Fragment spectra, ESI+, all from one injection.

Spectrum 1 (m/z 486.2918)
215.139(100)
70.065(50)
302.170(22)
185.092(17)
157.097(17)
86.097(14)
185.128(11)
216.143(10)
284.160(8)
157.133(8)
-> Likely formula C22H39N5O7 ([M+H]+, ion C22H40N5O7+). It comes off at 116 s.
Ranked candidates for C22H39N5O7 [M+H]+: CC(C)CC(NC(=O)C(C)N)C(=O)NC(CO)C(=O)N1CCCC1C(=O)NC(C(=O)O)C(C)C (in silico) 6% | CC(C)CC(N)C(=O)NC(C)C(=O)NC(CO)C(=O)N1CCCC1C(=O)NC(C(=O)O)C(C)C (in silico) 6% | none of these 88%
Assigned peaks: 70.065 C4H8N+ | 86.097 C5H12N+ | 157.097 C7H13N2O2+ | 157.133 C8H17N2O+ | 185.092 C8H13N2O3+ | 185.128 C9H17N2O2+ | 215.139 C10H19N2O3+ | 284.160 C13H22N3O4+ | 302.170 C13H24N3O5+

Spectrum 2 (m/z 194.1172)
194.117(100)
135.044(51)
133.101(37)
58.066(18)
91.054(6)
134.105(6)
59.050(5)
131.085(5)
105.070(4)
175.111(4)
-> The ion is C11H16NO2+. It comes off at 121 s.
Ranked candidates for C11H16NO2 [M]+: (4-carboxyphenyl)methyl-trimethylazanium, C[N+](C)(C)Cc1ccc(C(=O)O)cc1 23% | none of these 77%
Assigned peaks: 58.066 C3H8N+ | 59.050 C3H7O+ | 91.054 C7H7+ | 105.070 C8H9+ loss of C3H7NO2 | 131.085 C10H11+ loss of CH5NO2 | 133.101 C10H13+ loss of CH3NO2 | 135.044 C8H7O2+ loss of C3H9N | 194.117 C11H16NO2+ (precursor)

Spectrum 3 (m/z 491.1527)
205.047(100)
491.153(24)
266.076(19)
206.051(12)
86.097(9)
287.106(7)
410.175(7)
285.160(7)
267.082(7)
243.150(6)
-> Not annotated. It comes off at 124 s.

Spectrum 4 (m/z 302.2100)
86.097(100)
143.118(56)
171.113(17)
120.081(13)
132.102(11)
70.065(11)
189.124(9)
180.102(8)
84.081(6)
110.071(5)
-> Likely formula C14H27N3O4 ([M+H]+, ion C14H28N3O4+). It comes off at 130 s.
Ranked candidates for C14H27N3O4 [M+H]+: Gly-Ile-Ile, CCC(C)C(NC(=O)C(NC(=O)CN)C(C)CC)C(=O)O 17% | Gly-Leu-Ile, CCC(C)C(NC(=O)C(CC(C)C)NC(=O)CN)C(=O)O 5% | Gly-Ile-Leu, CCC(C)C(NC(=O)CN)C(=O)NC(CC(C)C)C(=O)O 4% | none of these 74%
Assigned peaks: 70.065 C4H8N+ | 84.081 C5H10N+ | 86.097 C5H12N+ | 110.071 C5H8N3+ | 120.081 C8H10N+ | 132.102 C6H14NO2+ | 143.118 C7H15N2O+ | 171.113 C8H15N2O2+ | 189.124 C8H17N2O3+

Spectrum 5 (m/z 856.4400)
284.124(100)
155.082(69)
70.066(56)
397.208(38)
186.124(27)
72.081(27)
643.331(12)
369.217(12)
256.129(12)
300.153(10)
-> Likely formula C37H61N9O14 ([M+H]+, ion C37H62N9O14+). It comes off at 132 s.
Assigned peaks: 70.066 C4H8N+ | 72.081 C4H10N+ | 155.082 C7H11N2O2+ | 186.124 C8H16N3O2+

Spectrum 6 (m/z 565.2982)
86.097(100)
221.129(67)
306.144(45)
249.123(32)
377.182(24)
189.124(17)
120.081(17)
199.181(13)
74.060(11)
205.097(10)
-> Likely formula C26H40N6O8 ([M+H]+, ion C26H41N6O8+). It comes off at 135 s.
Assigned peaks: 74.060 C3H8NO+ | 86.097 C5H12N+ | 120.081 C8H10N+ | 189.124 C8H17N2O3+ | 199.181 C11H23N2O+ | 205.097 C11H13N2O2+ | 221.129 C12H17N2O2+ | 249.123 C13H17N2O3+ | 306.144 C15H20N3O4+ | 377.182 C18H25N4O5+

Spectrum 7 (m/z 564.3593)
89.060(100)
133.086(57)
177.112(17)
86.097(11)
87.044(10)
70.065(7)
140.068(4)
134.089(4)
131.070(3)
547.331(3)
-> The ion is C24H54NO13+. It comes off at 145 s.
Assigned peaks: 87.044 C4H7O2+ | 89.060 C4H9O2+ | 133.086 C6H13O3+ | 177.112 C8H17O4+

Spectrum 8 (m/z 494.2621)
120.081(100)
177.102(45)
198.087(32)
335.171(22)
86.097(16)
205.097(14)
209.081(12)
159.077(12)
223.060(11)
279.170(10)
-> Likely formula C23H35N5O7 ([M+H]+, ion C23H36N5O7+). It comes off at 146 s.
Assigned peaks: 86.097 C5H12N+ | 120.081 C8H10N+ | 159.077 C6H11N2O3+ | 177.102 C10H13N2O+ | 198.087 C8H12N3O3+ | 205.097 C11H13N2O2+ | 279.170 C15H23N2O3+ | 335.171 C16H23N4O4+

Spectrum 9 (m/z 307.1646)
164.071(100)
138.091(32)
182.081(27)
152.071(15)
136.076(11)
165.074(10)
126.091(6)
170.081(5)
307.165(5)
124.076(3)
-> The ion is C16H23N2O4+. It comes off at 149 s.
Assigned peaks: 126.091 C7H12NO+ | 136.076 C8H10NO+ | 138.091 C8H12NO+ | 152.071 C8H10NO2+ | 164.071 C9H10NO2+ | 170.081 C8H12NO3+ | 182.081 C9H12NO3+ | 307.165 C16H23N2O4+ (precursor)

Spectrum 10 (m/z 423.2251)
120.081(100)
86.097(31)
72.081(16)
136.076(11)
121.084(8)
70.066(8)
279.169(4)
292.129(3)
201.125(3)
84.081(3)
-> Likely formula C20H30N4O6 ([M+H]+, ion C20H31N4O6+). It comes off at 149 s.
Assigned peaks: 70.066 C4H8N+ | 72.081 C4H10N+ | 86.097 C5H12N+ | 120.081 C8H10N+ | 136.076 C8H10NO+

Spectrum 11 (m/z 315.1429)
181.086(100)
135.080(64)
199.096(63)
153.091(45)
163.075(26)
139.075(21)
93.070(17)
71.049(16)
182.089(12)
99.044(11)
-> The ion is C15H23O7+. Another ion of the same compound would help confirm this. It comes off at 150 s.
Assigned peaks: 71.049 C4H7O+ | 93.070 C7H9+ | 99.044 C5H7O2+ | 135.080 C9H11O+ | 139.075 C8H11O2+ | 153.091 C9H13O2+ | 163.075 C10H11O2+ | 181.086 C10H13O3+ | 199.096 C10H15O4+

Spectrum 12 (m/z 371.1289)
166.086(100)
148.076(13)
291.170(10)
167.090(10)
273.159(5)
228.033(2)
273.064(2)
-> No confident match or formula. It comes off at 151 s.

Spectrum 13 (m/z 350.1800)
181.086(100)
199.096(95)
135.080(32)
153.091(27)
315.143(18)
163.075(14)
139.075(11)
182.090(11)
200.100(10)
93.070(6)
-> Likely formula C15H24O8 ([M+NH4]+, ion C15H28NO8+). It comes off at 152 s.
Assigned peaks: 93.070 C7H9+ | 135.080 C9H11O+ | 139.075 C8H11O2+ | 153.091 C9H13O2+ | 163.075 C10H11O2+ | 181.086 C10H13O3+ | 199.096 C10H15O4+ | 315.143 C15H23O7+ loss of H2O + NH3

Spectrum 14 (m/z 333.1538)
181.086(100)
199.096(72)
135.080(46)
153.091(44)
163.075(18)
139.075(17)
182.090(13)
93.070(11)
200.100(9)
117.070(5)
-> Likely formula C15H24O8 ([M+H]+, ion C15H25O8+). It comes off at 152 s.
Assigned peaks: 93.070 C7H9+ | 117.070 C9H9+ | 135.080 C9H11O+ | 139.075 C8H11O2+ | 153.091 C9H13O2+ | 163.075 C10H11O2+ | 181.086 C10H13O3+ | 199.096 C10H15O4+

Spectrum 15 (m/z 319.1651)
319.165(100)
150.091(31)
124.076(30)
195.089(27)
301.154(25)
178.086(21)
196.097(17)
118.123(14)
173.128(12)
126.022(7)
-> The ion is C17H23N2O4+. It comes off at 152 s.
Assigned peaks: 118.123 C6H16NO+ | 124.076 C7H10NO+ | 150.091 C9H12NO+ | 173.128 C8H17N2O2+ | 178.086 C10H12NO2+ | 195.089 C10H13NO3+• | 196.097 C10H14NO3+ | 301.154 C17H21N2O3+ loss of H2O | 319.165 C17H23N2O4+ (precursor)

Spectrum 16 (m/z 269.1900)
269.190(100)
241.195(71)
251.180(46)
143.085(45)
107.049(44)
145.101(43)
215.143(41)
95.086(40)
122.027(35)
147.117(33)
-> The ion is C19H25O+. It comes off at 154 s.
Assigned peaks: 95.086 C7H11+ | 107.049 C7H7O+ | 143.085 C11H11+ | 145.101 C11H13+ | 147.117 C11H15+ | 215.143 C15H19O+ loss of C4H6 | 241.195 C18H25+ loss of CO | 251.180 C19H23+ loss of H2O | 269.190 C19H25O+ (precursor)

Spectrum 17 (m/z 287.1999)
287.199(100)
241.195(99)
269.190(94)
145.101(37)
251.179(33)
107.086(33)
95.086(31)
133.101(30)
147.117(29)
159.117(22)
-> The ion is C19H27O2+. It comes off at 155 s.
Assigned peaks: 95.086 C7H11+ | 107.086 C8H11+ | 133.101 C10H13+ | 145.101 C11H13+ | 147.117 C11H15+ | 159.117 C12H15+ | 241.195 C18H25+ loss of CH2O2 | 251.179 C19H23+ loss of 2 H2O | 269.190 C19H25O+ loss of H2O | 287.199 C19H27O2+ (precursor)

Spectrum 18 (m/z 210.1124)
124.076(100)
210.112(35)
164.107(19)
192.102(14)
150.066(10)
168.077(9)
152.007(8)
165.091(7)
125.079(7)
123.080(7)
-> Likely formula C11H15NO3 ([M+H]+, ion C11H16NO3+). It comes off at 156 s.
Assigned peaks: 123.080 C8H11O+ loss of C3H5NO2 | 124.076 C7H10NO+ loss of C4H6O2 | 164.107 C10H14NO+ loss of CH2O2 | 165.091 C10H13O2+ loss of CH3NO | 192.102 C11H14NO2+ loss of H2O | 210.112 C11H16NO3+ (precursor)

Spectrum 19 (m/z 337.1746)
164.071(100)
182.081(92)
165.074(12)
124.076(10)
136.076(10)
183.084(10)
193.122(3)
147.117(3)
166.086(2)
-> Unknown. It comes off at 158 s.

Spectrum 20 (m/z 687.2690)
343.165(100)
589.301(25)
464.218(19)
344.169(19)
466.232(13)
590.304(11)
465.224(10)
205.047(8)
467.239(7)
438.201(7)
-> No annotation. It comes off at 159 s.

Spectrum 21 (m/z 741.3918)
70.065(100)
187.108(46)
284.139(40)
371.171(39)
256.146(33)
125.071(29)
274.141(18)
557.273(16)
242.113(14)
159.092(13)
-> Likely formula C36H52N8O9 ([M+H]+, ion C36H53N8O9+). It comes off at 163 s.
Assigned peaks: 70.065 C4H8N+ | 125.071 C6H9N2O+ | 159.092 C10H11N2+ | 187.108 C8H15N2O3+ | 256.146 C17H20O2+• | 284.139 C16H18N3O2+

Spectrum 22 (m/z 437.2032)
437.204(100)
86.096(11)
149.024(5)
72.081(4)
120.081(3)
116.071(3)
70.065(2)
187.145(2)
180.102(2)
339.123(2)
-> Likely formula C23H30N2O5 ([M+Na]+, ion C23H30N2NaO5+). Another ion of the same compound would help confirm this. It comes off at 165 s.
Assigned peaks: 70.065 C4H8N+ | 72.081 C4H10N+ | 86.096 C5H12N+ | 116.071 C5H10NO2+ | 120.081 C8H10N+ | 149.024 C8H5O3+ | 180.102 C10H14NO2+ | 437.204 C23H30N2NaO5+ (precursor)

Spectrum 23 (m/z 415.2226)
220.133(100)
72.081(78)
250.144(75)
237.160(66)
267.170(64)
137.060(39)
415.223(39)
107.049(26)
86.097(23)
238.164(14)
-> Likely formula C23H30N2O5 ([M+H]+, ion C23H31N2O5+). Class: Phenols. It comes off at 165 s.
Ranked candidates for C23H30N2O5 [M+H]+: COc1cc(CCC(=O)NCCCCNC(=O)CCc2ccc(O)cc2)ccc1O (in silico) 21% | none of these 79%
Assigned peaks: 72.081 C4H10N+ | 86.097 C5H12N+ | 107.049 C7H7O+ | 137.060 C8H9O2+ | 220.133 C13H18NO2+ | 237.160 C13H21N2O2+ | 250.144 C14H20NO3+ | 267.170 C14H23N2O3+ | 415.223 C23H31N2O5+ (precursor)

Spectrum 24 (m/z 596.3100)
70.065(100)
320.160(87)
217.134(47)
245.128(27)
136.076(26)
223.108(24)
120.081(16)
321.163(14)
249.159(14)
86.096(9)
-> Likely formula C31H41N5O7 ([M+H]+, ion C31H42N5O7+). It comes off at 166 s.
Ranked candidates for C31H41N5O7 [M+H]+: CCC(C)C(NC(=O)C(N)Cc1ccc(O)cc1)C(=O)N1CCCC1C(=O)NC(Cc1ccccc1)C(=O)NCC(=O)O (in silico) 16% | CC(C)CC(NC(=O)C(N)Cc1ccc(O)cc1)C(=O)N1CCCC1C(=O)NC(Cc1ccccc1)C(=O)NCC(=O)O (in silico) 3% | none of these 81%
Assigned peaks: 70.065 C4H8N+ | 86.096 C5H12N+ | 120.081 C8H10N+ | 136.076 C8H10NO+ | 217.134 C13H17N2O+ | 223.108 C11H15N2O3+ | 245.128 C14H17N2O2+ | 249.159 C14H21N2O2+ | 320.160 C16H22N3O4+

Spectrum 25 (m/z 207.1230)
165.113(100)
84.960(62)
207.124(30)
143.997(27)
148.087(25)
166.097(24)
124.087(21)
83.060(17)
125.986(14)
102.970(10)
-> The ion is C10H15N4O+. It comes off at 169 s.
Assigned peaks: 83.060 C4H7N2+ | 124.087 C6H10N3+ loss of C4H5NO | 148.087 C8H10N3+ loss of C2H5NO | 165.113 C8H13N4+ loss of C2H2O | 166.097 C8H12N3O+ loss of C2H3N | 207.124 C10H15N4O+ (precursor)

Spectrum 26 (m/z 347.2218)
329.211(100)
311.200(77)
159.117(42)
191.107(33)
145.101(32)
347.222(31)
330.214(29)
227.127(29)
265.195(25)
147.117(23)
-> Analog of Digitoxigenin (CC12CCC(O)CC1CCC1C2CCC2(C)C(C3=CC(=O)OC3)CCC12O); mass difference -28.0313, -C2H4. Ion C21H31O4+, neutral C21H30O4. Treat the relationship as a lead only. It comes off at 170 s.
Assigned peaks: 145.101 C11H13+ | 147.117 C11H15+ | 159.117 C12H15+ | 265.195 C20H25+ loss of CH6O4 | 311.200 C21H27O2+ loss of 2 H2O | 329.211 C21H29O3+ loss of H2O | 347.222 C21H31O4+ (precursor)

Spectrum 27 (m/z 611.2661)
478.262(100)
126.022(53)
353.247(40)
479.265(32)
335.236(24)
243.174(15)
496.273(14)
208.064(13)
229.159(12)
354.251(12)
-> Likely formula C26H43NO10S2 ([M+NH4]+, ion C26H47N2O10S2+). Class: Steroids and steroid derivatives. It comes off at 170 s.
Ranked candidates for C26H43NO10S2 [M+NH4]+: Taurocholenate sulfate, CC(C=CC(=O)NCCS(=O)(=O)O)C1CCC2C3C(O)CC4CC(OS(=O)(=O)O)CCC4(C)C3CC(O)C12C 10% | CC(CCC(=O)NCCS(=O)(=O)O)C1CCC2C3C(OS(=O)(=O)O)CC4CC(=O)CCC4(C)C3CC(O)C12C (in silico) 7% | CC(CCC(=O)NCCS(=O)(=O)O)C1CCC2C3C(O)CC4CC(=O)CCC4(C)C3CC(OS(=O)(=O)O)C12C (in silico) 4% | none of these 79%
Assigned peaks: 126.022 C2H8NO3S+ | 208.064 C7H14NO4S+ | 229.159 C16H21O+ | 243.174 C17H23O+ | 478.262 C22H40NO10+ | 496.273 C23H46NO6S2+

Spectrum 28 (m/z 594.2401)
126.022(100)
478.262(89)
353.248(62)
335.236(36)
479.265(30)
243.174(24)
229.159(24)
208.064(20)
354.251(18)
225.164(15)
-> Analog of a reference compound (CC(CCC(=O)NCCS(=O)(=O)O)C1CCC2C3CCC4CC(OS(=O)(=O)O)CCC4(C)C3CC(O)C12C); mass difference +13.9793, +O -H2. So [M+H]+ of C26H43NO10S2. The formula is firmer than the structure. It comes off at 170 s.
Assigned peaks: 126.022 C2H8NO3S+ | 208.064 C7H14NO4S+ | 225.164 C17H21+ | 229.159 C16H21O+ | 243.174 C17H23O+ | 335.236 C24H31O+ | 353.248 C24H33O2+ | 478.262 C22H40NO10+

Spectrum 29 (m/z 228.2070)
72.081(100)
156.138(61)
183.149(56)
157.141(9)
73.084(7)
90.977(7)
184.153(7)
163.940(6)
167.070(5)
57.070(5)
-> The ion is C12H26N3O+. It comes off at 172 s.
Assigned peaks: 57.070 C4H9+ | 72.081 C4H10N+ | 156.138 C9H18NO+ loss of C3H8N2 | 183.149 C10H19N2O+ loss of C2H7N

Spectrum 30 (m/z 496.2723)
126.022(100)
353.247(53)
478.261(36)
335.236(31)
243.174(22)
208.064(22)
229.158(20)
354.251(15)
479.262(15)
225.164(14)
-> Likely formula C26H41NO6S ([M+H]+, ion C26H42NO6S+). It comes off at 172 s.
Ranked candidates for C26H41NO6S [M+H]+: CC(CCC(=O)NCCS(=O)(=O)O)C1CCC2C3CCC4CC(=O)CCC4(C)C3=CC(O)C12C (in silico) 12% | CC(CCC(=O)NCCS(=O)(=O)O)C1CCC2C3CC(O)C4=CC(=O)CCC4(C)C3CCC12C (in silico) 4% | none of these 84%
Assigned peaks: 126.022 C2H8NO3S+ | 208.064 C7H14NO4S+ | 225.164 C17H21+ | 229.158 C16H21O+ | 243.174 C17H23O+ | 335.236 C24H31O+ | 353.247 C24H33O2+ | 478.261 C26H40NO5S+ loss of H2O

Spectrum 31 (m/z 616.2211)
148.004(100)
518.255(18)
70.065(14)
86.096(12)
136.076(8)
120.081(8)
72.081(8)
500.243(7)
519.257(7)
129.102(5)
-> Likely formula C26H43NO10S2 ([M+Na]+, ion C26H43NNaO10S2+). It comes off at 173 s.
Assigned peaks: 70.065 C4H8N+ | 72.081 C4H10N+ | 86.096 C5H12N+ | 120.081 C8H10N+ | 136.076 C8H10NO+ | 518.255 C26H41NNaO6S+ loss of H2O4S

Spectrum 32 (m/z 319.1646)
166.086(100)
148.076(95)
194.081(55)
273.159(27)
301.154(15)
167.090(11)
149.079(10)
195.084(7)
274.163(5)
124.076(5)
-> The ion is C17H23N2O4+. It comes off at 176 s.
Assigned peaks: 124.076 C7H10NO+ | 148.076 C9H10NO+ | 166.086 C9H12NO2+ | 194.081 C10H12NO3+ | 273.159 C16H21N2O2+ loss of CH2O2 | 301.154 C17H21N2O3+ loss of H2O

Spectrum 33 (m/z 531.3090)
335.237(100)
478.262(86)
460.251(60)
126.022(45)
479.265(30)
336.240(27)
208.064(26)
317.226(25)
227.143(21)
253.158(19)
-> Likely formula C26H43NO7S ([M+NH4]+, ion C26H47N2O7S+). Class: Steroids and steroid derivatives. It comes off at 176 s.
Ranked candidates for C26H43NO7S [M+NH4]+: 7-oxo-taurodeoxycholate, CC(CCC(=O)NCCS(=O)(=O)O)C1CCC2C3C(=O)CC4CC(O)CCC4(C)C3CC(O)C12C 44% | none of these 56%
Assigned peaks: 126.022 C2H8NO3S+ | 208.064 C7H14NO4S+ | 227.143 C16H19O+ | 460.251 C26H38NO4S+ loss of H9NO3 | 478.262 C26H40NO5S+ loss of 2 H2O + NH3

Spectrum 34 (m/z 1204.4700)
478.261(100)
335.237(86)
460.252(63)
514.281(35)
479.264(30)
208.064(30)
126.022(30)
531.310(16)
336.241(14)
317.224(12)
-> No confident match or formula. It comes off at 177 s.

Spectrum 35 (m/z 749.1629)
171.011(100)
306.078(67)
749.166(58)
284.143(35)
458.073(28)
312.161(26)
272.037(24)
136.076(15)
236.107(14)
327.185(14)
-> [M+H]+, C37H36N2O9S3, CCN(Cc1cccc(S(=O)(=O)[O-])c1)c1ccc(C(=C2C=CC(=[N+](CC)Cc3cccc(S(=O)(=O)O)c3)C=C2)c2ccccc2S(=O)(=O)O)cc1, Acid Blue 9 [level 2]. It comes off at 179 s.
Assigned peaks: 136.076 C8H10NO+ | 171.011 C7H7O3S+ | 236.107 C16H14NO+ | 272.037 C14H10NO3S+ | 284.143 C21H18N+ | 306.078 C15H16NO4S+ | 749.166 C37H37N2O9S3+ (precursor)

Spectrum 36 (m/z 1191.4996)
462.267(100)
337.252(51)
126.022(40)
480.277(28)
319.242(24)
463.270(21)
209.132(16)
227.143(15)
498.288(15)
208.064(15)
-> Unassigned. It comes off at 180 s.

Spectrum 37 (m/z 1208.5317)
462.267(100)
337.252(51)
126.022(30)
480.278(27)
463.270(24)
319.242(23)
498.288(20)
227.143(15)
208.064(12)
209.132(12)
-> Not annotated. It comes off at 180 s.

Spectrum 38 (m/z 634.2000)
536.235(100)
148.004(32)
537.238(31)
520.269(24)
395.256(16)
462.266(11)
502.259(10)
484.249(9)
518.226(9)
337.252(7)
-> Unknown. It comes off at 181 s.

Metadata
Source: Mus musculus
MS platform: Q Exactive
Preparation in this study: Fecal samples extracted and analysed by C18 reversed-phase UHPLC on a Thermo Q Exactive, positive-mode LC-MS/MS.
Method: C18 RP UHPLC, Q Exactive, positive mode
Latitude and longitude as deposited: 42.06 N, 87.67 W
Medium: high-fat diet
Material: feces
Strain: C57BL/6N
Time: before sleep disruption
Treatment: control (no sleep disruption)
Data set: ONR MouseStudy
Keywords: Sleep Disruption
